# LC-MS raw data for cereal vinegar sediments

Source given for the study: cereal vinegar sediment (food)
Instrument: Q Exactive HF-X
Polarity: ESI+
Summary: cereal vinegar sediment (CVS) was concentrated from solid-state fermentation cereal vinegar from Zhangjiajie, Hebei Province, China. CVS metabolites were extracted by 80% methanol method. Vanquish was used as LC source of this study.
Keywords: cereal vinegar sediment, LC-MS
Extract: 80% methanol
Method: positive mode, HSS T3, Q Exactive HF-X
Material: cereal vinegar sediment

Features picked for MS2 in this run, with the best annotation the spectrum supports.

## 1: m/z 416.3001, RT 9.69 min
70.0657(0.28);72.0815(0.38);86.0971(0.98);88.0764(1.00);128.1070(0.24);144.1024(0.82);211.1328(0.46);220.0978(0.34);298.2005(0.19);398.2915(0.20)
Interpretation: C22H42NO6+; most likely C22H41NO6 as [M+H]+. No structure assigned.
Peaks: m/z 70.0657 C4H8N+; m/z 72.0815 C4H10N+; m/z 86.0971 C5H12N+; m/z 88.0764 C4H10NO+; m/z 128.1070 C7H14NO+; m/z 144.1024 C7H14NO2+; m/z 211.1328 C12H19O3+; m/z 220.0978 C12H14NO3+; m/z 398.2915 C22H40NO5+ (H2O lost)

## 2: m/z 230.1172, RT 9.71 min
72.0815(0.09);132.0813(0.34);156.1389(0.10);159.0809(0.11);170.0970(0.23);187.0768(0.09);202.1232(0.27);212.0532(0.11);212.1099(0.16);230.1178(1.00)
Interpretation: Composition C14H16NO2+; not identified further.
Peaks: m/z 72.0815 C4H10N+; m/z 132.0813 C9H10N+ (C5H6O2 lost); m/z 159.0809 C11H11O+ (C3H5NO lost); m/z 170.0970 C12H12N+ (C2H4O2 lost); m/z 187.0768 C12H11O2+ (C2H5N lost); m/z 202.1232 C13H16NO+ (CO lost); m/z 230.1178 precursor
Chance of each structure for C14H15NO2 [M+H]+: C#CCCC(=O)NC1c2ccccc2CC1O, p=0.19; not listed, p=0.81

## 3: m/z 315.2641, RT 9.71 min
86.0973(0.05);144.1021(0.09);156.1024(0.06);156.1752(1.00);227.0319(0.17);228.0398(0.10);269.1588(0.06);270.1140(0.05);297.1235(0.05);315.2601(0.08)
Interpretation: C17H35N2O3+; most likely C17H34N2O3 as [M+H]+. No structure assigned.
Peaks: m/z 86.0973 C5H12N+; m/z 144.1021 C7H14NO2+; m/z 156.1024 C8H14NO2+; m/z 156.1752 C10H22N+

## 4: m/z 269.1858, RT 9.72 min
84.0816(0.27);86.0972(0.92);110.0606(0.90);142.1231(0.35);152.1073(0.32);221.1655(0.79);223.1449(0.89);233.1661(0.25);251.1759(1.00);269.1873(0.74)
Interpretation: Ion formula probably C14H25N2O3+. This ion alone may not settle the call.
Peaks: m/z 84.0816 C5H10N+; m/z 86.0972 C5H12N+; m/z 110.0606 C6H8NO+; m/z 142.1231 C8H16NO+; m/z 152.1073 C9H14NO+; m/z 221.1655 C13H21N2O+ (CH4O2 lost); m/z 223.1449 C12H19N2O2+ (C2H6O lost); m/z 233.1661 C14H21N2O+ (2 H2O lost); m/z 251.1759 C14H23N2O2+ (H2O lost); m/z 269.1873 precursor

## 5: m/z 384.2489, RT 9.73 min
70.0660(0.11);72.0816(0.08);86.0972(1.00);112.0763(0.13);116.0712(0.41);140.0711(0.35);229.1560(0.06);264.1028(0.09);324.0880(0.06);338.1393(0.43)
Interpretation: C19H34N3O5+; most likely C19H33N3O5 as [M+H]+. No structure assigned. This ion alone may not settle the call.
Peaks: m/z 70.0660 C4H8N+; m/z 72.0816 C4H10N+; m/z 86.0972 C5H12N+; m/z 112.0763 C6H10NO+; m/z 116.0712 C5H10NO2+; m/z 140.0711 C7H10NO2+; m/z 229.1560 C11H21N2O3+

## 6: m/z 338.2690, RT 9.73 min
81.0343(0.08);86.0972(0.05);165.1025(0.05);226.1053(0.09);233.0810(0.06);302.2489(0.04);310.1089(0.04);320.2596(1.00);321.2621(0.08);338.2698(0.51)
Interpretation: C20H36NO3+; most likely C20H35NO3 as [M+H]+. No structure assigned.
Peaks: m/z 81.0343 C5H5O+; m/z 86.0972 C5H12N+; m/z 320.2596 C20H34NO2+ (H2O lost); m/z 338.2698 precursor

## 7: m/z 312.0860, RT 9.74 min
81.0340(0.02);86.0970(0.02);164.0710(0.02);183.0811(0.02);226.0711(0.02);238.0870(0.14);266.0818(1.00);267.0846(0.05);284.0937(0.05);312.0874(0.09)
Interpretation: C17H14NO5+; most likely C17H13NO5 as [M+H]+. No structure assigned.
Peaks: m/z 238.0870 C15H12NO2+ (C2H2O3 lost); m/z 266.0818 C16H12NO3+ (CH2O2 lost); m/z 284.0937 C16H14NO4+ (CO lost); m/z 312.0874 precursor

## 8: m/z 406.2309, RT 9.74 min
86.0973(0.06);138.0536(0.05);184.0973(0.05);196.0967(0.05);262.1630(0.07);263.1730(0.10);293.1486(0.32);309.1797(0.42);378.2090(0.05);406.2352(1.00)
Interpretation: C19H33N3NaO5+; most likely C19H33N3O5 as [M+Na]+. No structure assigned. Likely class: Carboxylic acids and derivatives.
Peaks: m/z 86.0973 C5H12N+; m/z 138.0536 C5H9NNaO2+; m/z 184.0973 C9H14NO3+; m/z 196.0967 C10H14NO3+; m/z 293.1486 C13H22N2NaO4+; m/z 309.1797 C14H26N2NaO4+ (C5H7NO lost); m/z 406.2352 precursor

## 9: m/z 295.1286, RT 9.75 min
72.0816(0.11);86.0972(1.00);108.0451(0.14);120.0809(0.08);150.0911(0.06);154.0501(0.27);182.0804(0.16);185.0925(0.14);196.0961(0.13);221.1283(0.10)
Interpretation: C14H19N2O5+; most likely C14H18N2O5 as [M+H]+. No structure assigned.
Peaks: m/z 72.0816 C4H10N+; m/z 86.0972 C5H12N+; m/z 108.0451 C6H6NO+; m/z 120.0809 C8H10N+; m/z 150.0911 C9H12NO+; m/z 154.0501 C7H8NO3+; m/z 185.0925 C8H13N2O3+

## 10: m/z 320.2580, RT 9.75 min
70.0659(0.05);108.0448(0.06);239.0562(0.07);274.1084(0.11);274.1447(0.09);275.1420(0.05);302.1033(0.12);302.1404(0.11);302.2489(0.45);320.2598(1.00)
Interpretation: Composition C20H34NO2+; not identified further.
Peaks: m/z 70.0659 C4H8N+; m/z 108.0448 C6H6NO+; m/z 302.2489 C20H32NO+ (H2O lost); m/z 320.2598 precursor

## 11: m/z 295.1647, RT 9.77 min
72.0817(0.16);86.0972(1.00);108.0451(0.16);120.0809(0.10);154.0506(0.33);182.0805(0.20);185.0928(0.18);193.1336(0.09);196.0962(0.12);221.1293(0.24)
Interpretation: Composition C15H23N2O4+; not identified further.
Peaks: m/z 72.0817 C4H10N+; m/z 86.0972 C5H12N+; m/z 108.0451 C6H6NO+; m/z 120.0809 C8H10N+; m/z 154.0506 C7H8NO3+; m/z 185.0928 C8H13N2O3+; m/z 193.1336 C11H17N2O+; m/z 221.1293 C12H17N2O2+ (C3H6O2 lost)

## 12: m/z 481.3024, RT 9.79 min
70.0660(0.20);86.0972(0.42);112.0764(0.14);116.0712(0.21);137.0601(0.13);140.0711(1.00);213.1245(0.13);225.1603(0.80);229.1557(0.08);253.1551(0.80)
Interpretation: C24H41N4O6+; most likely C24H40N4O6 as [M+H]+. No structure assigned.
Peaks: m/z 70.0660 C4H8N+; m/z 86.0972 C5H12N+; m/z 112.0764 C6H10NO+; m/z 116.0712 C5H10NO2+; m/z 137.0601 C8H9O2+; m/z 140.0711 C7H10NO2+; m/z 213.1245 C10H17N2O3+; m/z 225.1603 C12H21N2O2+; m/z 229.1557 C11H21N2O3+; m/z 253.1551 C13H21N2O3+

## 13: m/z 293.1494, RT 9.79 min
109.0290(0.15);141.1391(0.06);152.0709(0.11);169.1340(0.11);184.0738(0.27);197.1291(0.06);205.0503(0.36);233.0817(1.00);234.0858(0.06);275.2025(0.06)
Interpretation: Ion formula probably C15H21N2O4+.
Peaks: m/z 109.0290 C6H5O2+; m/z 141.1391 C8H17N2+; m/z 152.0709 C8H10NO2+; m/z 169.1340 C9H17N2O+; m/z 184.0738 C9H12O4+•; m/z 197.1291 C10H17N2O2+ (C5H4O2 lost); m/z 205.0503 C11H9O4+ (C4H12N2 lost); m/z 233.0817 C13H13O4+ (C2H8N2 lost)

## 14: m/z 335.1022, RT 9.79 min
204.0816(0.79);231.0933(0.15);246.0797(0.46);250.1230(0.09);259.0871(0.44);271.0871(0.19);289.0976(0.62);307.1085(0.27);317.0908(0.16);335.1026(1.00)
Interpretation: C19H15N2O4+; most likely C19H14N2O4 as [M+H]+. No structure assigned.
Peaks: m/z 204.0816 C15H10N+; m/z 231.0933 C16H11N2+; m/z 246.0797 C16H10N2O+•; m/z 259.0871 C17H11N2O+ (C2H4O3 lost); m/z 271.0871 C18H11N2O+ (CH2O2 + H2O lost); m/z 289.0976 C18H13N2O2+ (CH2O2 lost); m/z 307.1085 C18H15N2O3+ (CO lost); m/z 335.1026 precursor

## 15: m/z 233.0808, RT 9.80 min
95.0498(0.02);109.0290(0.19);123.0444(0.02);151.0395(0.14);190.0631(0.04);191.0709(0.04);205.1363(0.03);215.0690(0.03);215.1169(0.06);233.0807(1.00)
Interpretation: Composition C13H13O4+; not identified further.
Peaks: m/z 95.0498 C6H7O+; m/z 109.0290 C6H5O2+; m/z 123.0444 C7H7O2+; m/z 151.0395 C8H7O3+ (C5H6O lost); m/z 190.0631 C11H10O3+•; m/z 191.0709 C11H11O3+ (C2H2O lost); m/z 233.0807 precursor

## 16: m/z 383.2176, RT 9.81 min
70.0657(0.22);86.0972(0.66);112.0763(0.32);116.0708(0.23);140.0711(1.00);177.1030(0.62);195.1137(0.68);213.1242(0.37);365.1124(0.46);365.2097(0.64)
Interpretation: C19H31N2O6+; most likely C19H30N2O6 as [M+H]+. No structure assigned.
Peaks: m/z 70.0657 C4H8N+; m/z 86.0972 C5H12N+; m/z 112.0763 C6H10NO+; m/z 116.0708 C5H10NO2+; m/z 140.0711 C7H10NO2+; m/z 177.1030 C10H13N2O+; m/z 195.1137 C10H15N2O2+; m/z 213.1242 C10H17N2O3+; m/z 365.2097 C19H29N2O5+ (H2O lost)

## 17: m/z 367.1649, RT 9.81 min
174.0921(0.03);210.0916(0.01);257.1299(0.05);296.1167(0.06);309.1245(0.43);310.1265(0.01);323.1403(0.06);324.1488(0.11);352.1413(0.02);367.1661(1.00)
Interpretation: C21H23N2O4+; most likely C21H22N2O4 as [M+H]+. No structure assigned.
Peaks: m/z 174.0921 C11H12NO+; m/z 257.1299 C15H17N2O2+; m/z 296.1167 C17H16N2O3+•; m/z 309.1245 C18H17N2O3+ (C3H6O lost); m/z 323.1403 C19H19N2O3+ (C2H4O lost); m/z 324.1488 C19H20N2O3+•; m/z 367.1661 precursor

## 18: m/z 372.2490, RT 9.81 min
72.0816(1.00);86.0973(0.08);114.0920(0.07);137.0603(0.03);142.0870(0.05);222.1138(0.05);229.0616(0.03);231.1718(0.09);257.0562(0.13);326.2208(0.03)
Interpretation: C18H34N3O5+; most likely C18H33N3O5 as [M+H]+. No structure assigned.
Peaks: m/z 72.0816 C4H10N+; m/z 86.0973 C5H12N+; m/z 114.0920 C6H12NO+; m/z 142.0870 C7H12NO2+; m/z 231.1718 C11H23N2O3+

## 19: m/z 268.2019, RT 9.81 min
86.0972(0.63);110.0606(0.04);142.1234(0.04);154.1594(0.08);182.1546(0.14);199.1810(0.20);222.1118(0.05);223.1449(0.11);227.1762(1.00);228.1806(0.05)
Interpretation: Composition C14H26N3O2+; not identified further.
Peaks: m/z 86.0972 C5H12N+; m/z 110.0606 C6H8NO+; m/z 142.1234 C8H16NO+; m/z 154.1594 C10H20N+; m/z 182.1546 C11H20NO+ (C3H6N2O lost); m/z 199.1810 C11H23N2O+ (C3H3NO lost); m/z 223.1449 C12H19N2O2+ (C2H7N lost); m/z 227.1762 C12H23N2O2+ (C2H3N lost)

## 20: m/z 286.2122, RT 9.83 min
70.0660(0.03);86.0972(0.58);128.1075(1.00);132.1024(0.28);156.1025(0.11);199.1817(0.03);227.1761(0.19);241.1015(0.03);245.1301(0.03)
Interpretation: Composition C14H28N3O3+; not identified further. This ion alone may not settle the call.
Peaks: m/z 86.0972 C5H12N+; m/z 128.1075 C7H14NO+; m/z 132.1024 C6H14NO2+; m/z 156.1025 C8H14NO2+; m/z 227.1761 C12H23N2O2+ (C2H5NO lost)

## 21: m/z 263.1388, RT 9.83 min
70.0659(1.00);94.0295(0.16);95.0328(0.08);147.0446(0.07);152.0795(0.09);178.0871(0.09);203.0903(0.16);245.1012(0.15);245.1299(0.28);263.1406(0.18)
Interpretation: C14H19N2O3+; most likely C14H18N2O3 as [M+H]+. No structure assigned.
Peaks: m/z 70.0659 C4H8N+; m/z 94.0295 C5H4NO+; m/z 147.0446 C9H7O2+; m/z 178.0871 C10H12NO2+ (C4H7NO lost); m/z 245.1299 C14H17N2O2+ (H2O lost); m/z 263.1406 precursor
Chance of each structure for C14H18N2O3 [M+H]+: Prolylyphenylalanine, O=C(O)C(Cc1ccccc1)NC(=O)C1CCCN1, p=0.16; not listed, p=0.84

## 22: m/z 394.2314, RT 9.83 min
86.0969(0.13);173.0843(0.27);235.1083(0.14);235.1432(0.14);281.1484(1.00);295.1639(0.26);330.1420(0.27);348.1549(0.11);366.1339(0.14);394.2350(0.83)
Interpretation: C18H33N3NaO5+; most likely C18H33N3O5 as [M+Na]+. No structure assigned. This ion alone may not settle the call.
Peaks: m/z 86.0969 C5H12N+; m/z 173.0843 C11H11NO+•; m/z 235.1432 C11H20N2NaO2+; m/z 281.1484 C12H22N2NaO4+; m/z 295.1639 C13H24N2NaO4+ (C5H9NO lost); m/z 394.2350 precursor

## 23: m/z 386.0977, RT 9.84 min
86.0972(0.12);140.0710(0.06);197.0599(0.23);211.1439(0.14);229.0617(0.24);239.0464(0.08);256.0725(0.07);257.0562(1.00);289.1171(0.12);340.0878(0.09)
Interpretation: Formula only (level 4): C16H17F2N3O4S, [M+H]+.
Peaks: m/z 86.0972 C5H12N+; m/z 140.0710 C7H10NO2+; m/z 257.0562 C11H11F2N2OS+

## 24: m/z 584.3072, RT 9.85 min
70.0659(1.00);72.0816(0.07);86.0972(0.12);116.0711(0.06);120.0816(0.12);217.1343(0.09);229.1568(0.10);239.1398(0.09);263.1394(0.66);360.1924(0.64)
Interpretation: C30H42N5O7+; most likely C30H41N5O7 as [M+H]+. No structure assigned. This ion alone may not settle the call.
Peaks: m/z 70.0659 C4H8N+; m/z 72.0816 C4H10N+; m/z 86.0972 C5H12N+; m/z 116.0711 C5H10NO2+; m/z 120.0816 C8H10N+; m/z 217.1343 C13H17N2O+; m/z 239.1398 C12H19N2O3+; m/z 263.1394 C14H19N2O3+; m/z 360.1924 C19H26N3O4+

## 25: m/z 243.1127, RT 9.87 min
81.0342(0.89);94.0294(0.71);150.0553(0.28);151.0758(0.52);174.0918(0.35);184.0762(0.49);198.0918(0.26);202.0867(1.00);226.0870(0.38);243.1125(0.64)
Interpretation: Level 4: C14H15N2O2+.
Peaks: m/z 81.0342 C5H5O+; m/z 94.0294 C5H4NO+; m/z 150.0553 C8H8NO2+ (C6H7N lost); m/z 151.0758 C9H11O2+ (C5H4N2 lost); m/z 174.0918 C11H12NO+ (C3H3NO lost); m/z 184.0762 C12H10NO+ (C2H5NO lost); m/z 198.0918 C13H12NO+ (CH3NO lost); m/z 202.0867 C12H12NO2+ (C2H3N lost); m/z 226.0870 C14H12NO2+ (NH3 lost); m/z 243.1125 precursor

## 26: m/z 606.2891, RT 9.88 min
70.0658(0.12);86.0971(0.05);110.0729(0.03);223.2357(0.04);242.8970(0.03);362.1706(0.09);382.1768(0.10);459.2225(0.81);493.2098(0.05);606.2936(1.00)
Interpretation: C30H41N5NaO7+; most likely C30H41N5O7 as [M+Na]+. No structure assigned.
Peaks: m/z 70.0658 C4H8N+; m/z 86.0971 C5H12N+; m/z 362.1706 C16H25N3NaO5+; m/z 459.2225 C21H32N4NaO6+; m/z 493.2098 C26H29N4O6+; m/z 606.2936 precursor

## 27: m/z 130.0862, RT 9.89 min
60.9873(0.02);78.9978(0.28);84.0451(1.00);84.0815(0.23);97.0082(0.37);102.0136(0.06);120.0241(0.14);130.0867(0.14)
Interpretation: Composition C6H12NO2+; not identified further. Possibly formed in the source.
Peaks: m/z 84.0451 C4H6NO+ (C2H6O lost); m/z 84.0815 C5H10N+ (CH2O2 lost); m/z 130.0867 precursor

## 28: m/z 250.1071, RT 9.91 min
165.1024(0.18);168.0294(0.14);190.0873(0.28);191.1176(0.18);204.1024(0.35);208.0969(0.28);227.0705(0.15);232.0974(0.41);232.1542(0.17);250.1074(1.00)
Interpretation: Composition C13H16NO4+; not identified further.
Peaks: m/z 168.0294 C7H6NO4+ (C6H10 lost); m/z 190.0873 C11H12NO2+ (C2H4O2 lost); m/z 204.1024 C12H14NO2+ (CH2O2 lost); m/z 208.0969 C11H14NO3+ (C2H2O lost); m/z 232.0974 C13H14NO3+ (H2O lost); m/z 250.1074 precursor

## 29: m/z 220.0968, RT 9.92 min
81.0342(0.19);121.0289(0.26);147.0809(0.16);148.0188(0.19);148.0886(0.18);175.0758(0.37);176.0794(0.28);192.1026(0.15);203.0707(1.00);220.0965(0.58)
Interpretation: Composition C12H14NO3+; not identified further.
Peaks: m/z 81.0342 C5H5O+; m/z 121.0289 C7H5O2+ (C5H9NO lost); m/z 147.0809 C10H11O+ (C2H3NO2 lost); m/z 148.0886 C10H12O+•; m/z 175.0758 C11H11O2+ (CH3NO lost); m/z 192.1026 C11H14NO2+ (CO lost); m/z 203.0707 C12H11O3+ (NH3 lost); m/z 220.0965 precursor

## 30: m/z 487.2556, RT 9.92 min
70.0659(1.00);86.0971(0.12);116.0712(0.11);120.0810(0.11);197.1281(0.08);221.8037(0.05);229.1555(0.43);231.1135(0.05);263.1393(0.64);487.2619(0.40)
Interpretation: Composition C25H35N4O6+; not identified further.
Peaks: m/z 70.0659 C4H8N+; m/z 86.0971 C5H12N+; m/z 116.0712 C5H10NO2+; m/z 120.0810 C8H10N+; m/z 229.1555 C11H21N2O3+; m/z 231.1135 C13H15N2O2+; m/z 263.1393 C14H19N2O3+; m/z 487.2619 precursor
